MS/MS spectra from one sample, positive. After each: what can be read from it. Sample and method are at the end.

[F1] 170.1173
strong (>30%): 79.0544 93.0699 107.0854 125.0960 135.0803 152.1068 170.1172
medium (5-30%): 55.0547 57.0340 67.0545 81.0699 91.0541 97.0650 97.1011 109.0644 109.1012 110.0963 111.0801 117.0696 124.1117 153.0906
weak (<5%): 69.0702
Level 3: related to the [M+H]+ ion of a known compound, NCC1(CC(=O)O)CC2CCCC21, with -CH2 (-14.0157 Da). So [M+H]+ of C9H15NO2. The scaffold is a hypothesis. tR 424 s.
Fragment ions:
  67.0545 C5H7+
  79.0544 C6H7+
  81.0699 C6H9+
  91.0541 C7H7+
  93.0699 C7H9+
  107.0854 C8H11+
  110.0963 C7H12N+
  111.0801 C7H11O+
  117.0696 C9H9+
  124.1117 C8H14N+
  125.0960 C8H13O+
  135.0803 C9H11O+
  152.1068 C9H14NO+
  153.0906 C9H13O2+
  170.1172 C9H16NO2+ precursor

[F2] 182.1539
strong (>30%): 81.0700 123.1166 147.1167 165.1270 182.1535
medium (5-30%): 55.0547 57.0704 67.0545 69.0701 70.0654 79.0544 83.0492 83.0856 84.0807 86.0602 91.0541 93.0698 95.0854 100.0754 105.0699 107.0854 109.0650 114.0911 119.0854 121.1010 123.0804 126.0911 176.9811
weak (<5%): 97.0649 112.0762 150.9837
Ion formula C11H20NO+; adduct and structure open. tR 203 s.
Fragment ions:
  55.0547 C4H7+
  57.0704 C4H9+
  67.0545 C5H7+
  69.0701 C5H9+
  70.0654 C4H8N+
  79.0544 C6H7+
  81.0700 C6H9+
  83.0492 C5H7O+
  83.0856 C6H11+
  84.0807 C5H10N+
  86.0602 C4H8NO+
  91.0541 C7H7+
  93.0698 C7H9+
  95.0854 C7H11+
  97.0649 C6H9O+
  100.0754 C5H10NO+
  105.0699 C8H9+
  107.0854 C8H11+
  109.0650 C7H9O+
  112.0762 C6H10NO+
  114.0911 C6H12NO+
  119.0854 C9H11+
  121.1010 C9H13+
  123.0804 C8H11O+
  123.1166 C9H15+
  126.0911 C7H12NO+
  147.1167 C11H15+
  165.1270 C11H17O+
  182.1535 C11H20NO+ precursor

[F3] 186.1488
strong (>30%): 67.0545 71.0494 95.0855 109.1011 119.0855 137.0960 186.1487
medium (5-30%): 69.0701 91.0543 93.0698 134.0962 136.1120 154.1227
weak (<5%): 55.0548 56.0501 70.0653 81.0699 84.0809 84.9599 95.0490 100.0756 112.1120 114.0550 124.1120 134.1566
Ion formula C10H20NO2+; adduct and structure open. tR 211 s.
Fragment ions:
  55.0548 C4H7+
  56.0501 C3H6N+
  67.0545 C5H7+
  69.0701 C5H9+
  70.0653 C4H8N+
  71.0494 C4H7O+
  81.0699 C6H9+
  84.0809 C5H10N+
  91.0543 C7H7+
  93.0698 C7H9+
  95.0490 C6H7O+
  95.0855 C7H11+
  100.0756 C5H10NO+
  109.1011 C8H13+
  112.1120 C7H14N+
  114.0550 C5H8NO2+
  119.0855 C9H11+
  124.1120 C8H14N+
  134.0962 C9H12N+
  136.1120 C9H14N+
  137.0960 C9H13O+
  154.1227 C9H16NO+
  186.1487 C10H20NO2+ precursor

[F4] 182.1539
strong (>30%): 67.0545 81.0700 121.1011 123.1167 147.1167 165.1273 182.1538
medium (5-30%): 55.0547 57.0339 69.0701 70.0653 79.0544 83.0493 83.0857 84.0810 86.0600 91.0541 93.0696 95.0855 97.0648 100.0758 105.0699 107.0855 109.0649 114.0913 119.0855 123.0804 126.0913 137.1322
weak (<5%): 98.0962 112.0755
Ion formula C11H20NO+; adduct and structure open. tR 226 s.
Fragment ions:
  55.0547 C4H7+
  57.0339 C3H5O+
  67.0545 C5H7+
  69.0701 C5H9+
  70.0653 C4H8N+
  79.0544 C6H7+
  81.0700 C6H9+
  83.0493 C5H7O+
  83.0857 C6H11+
  84.0810 C5H10N+
  86.0600 C4H8NO+
  91.0541 C7H7+
  93.0696 C7H9+
  95.0855 C7H11+
  97.0648 C6H9O+
  98.0962 C6H12N+
  100.0758 C5H10NO+
  105.0699 C8H9+
  107.0855 C8H11+
  109.0649 C7H9O+
  112.0755 C6H10NO+
  114.0913 C6H12NO+
  119.0855 C9H11+
  121.1011 C9H13+
  123.0804 C8H11O+
  123.1167 C9H15+
  126.0913 C7H12NO+
  137.1322 C10H17+
  147.1167 C11H15+
  165.1273 C11H17O+
  182.1538 C11H20NO+ precursor

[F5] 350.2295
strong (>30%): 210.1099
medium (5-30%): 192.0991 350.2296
Ion formula C18H33NNaO4+; adduct and structure open. tR 424 s.
Fragment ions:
  192.0991 C9H15NNaO2+
  210.1099 C9H17NNaO3+
  350.2296 C18H33NNaO4+ precursor

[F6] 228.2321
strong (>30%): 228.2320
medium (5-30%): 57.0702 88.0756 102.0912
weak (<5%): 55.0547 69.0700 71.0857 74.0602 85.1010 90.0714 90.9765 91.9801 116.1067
Tetradecanamide, CCCCCCCCCCCCCC(N)=O or a close isomer (C14H29NO, [M+H]+). Likely class: Fatty Acyls. tR 410 s.
Structure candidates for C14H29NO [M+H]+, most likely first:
  0.91 Tetradecanamide, CCCCCCCCCCCCCC(N)=O
  0.09 other
Fragment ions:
  55.0547 C4H7+
  57.0702 C4H9+
  69.0700 C5H9+
  71.0857 C5H11+
  74.0602 C3H8NO+
  85.1010 C6H13+
  88.0756 C4H10NO+
  102.0912 C5H12NO+
  116.1067 C6H14NO+
  228.2320 C14H30NO+ precursor

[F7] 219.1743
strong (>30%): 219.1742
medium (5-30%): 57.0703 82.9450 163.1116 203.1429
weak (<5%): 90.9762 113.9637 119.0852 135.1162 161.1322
Ion C15H23O+, likely [M+H]+ of C15H22O; structure open. tR 396 s.
Structure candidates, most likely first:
  0.37 3,5-Di-tert-butylbenzaldehyde, CC(C)(C)c1cc(C=O)cc(C(C)(C)C)c1 as [M+H]+
  0.05 3,5-Di-tert-butyl-4-hydroxybenzyl alcohol, CC(C)(C)c1cc(CO)cc(C(C)(C)C)c1O as [M+H-H2O]+
  0.58 other
Fragment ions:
  57.0703 C4H9+
  119.0852 C9H11+
  135.1162 C10H15+
  161.1322 C12H17+
  163.1116 C11H15O+
  203.1429 C14H19O+
  219.1742 C15H23O+ precursor

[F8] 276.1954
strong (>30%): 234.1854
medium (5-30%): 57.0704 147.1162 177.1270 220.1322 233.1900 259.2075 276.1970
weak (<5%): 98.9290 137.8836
Ion formula C17H26NO2+; adduct and structure open. tR 282 s.
Fragment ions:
  57.0704 C4H9+
  147.1162 C11H15+
  177.1270 C12H17O+
  220.1322 C13H18NO2+
  233.1900 C16H25O+
  234.1854 C15H24NO+
  276.1970 C17H26NO2+ precursor

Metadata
Instrument: Q Exactive
Method: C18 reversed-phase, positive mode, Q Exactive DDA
Run type: blank
Study: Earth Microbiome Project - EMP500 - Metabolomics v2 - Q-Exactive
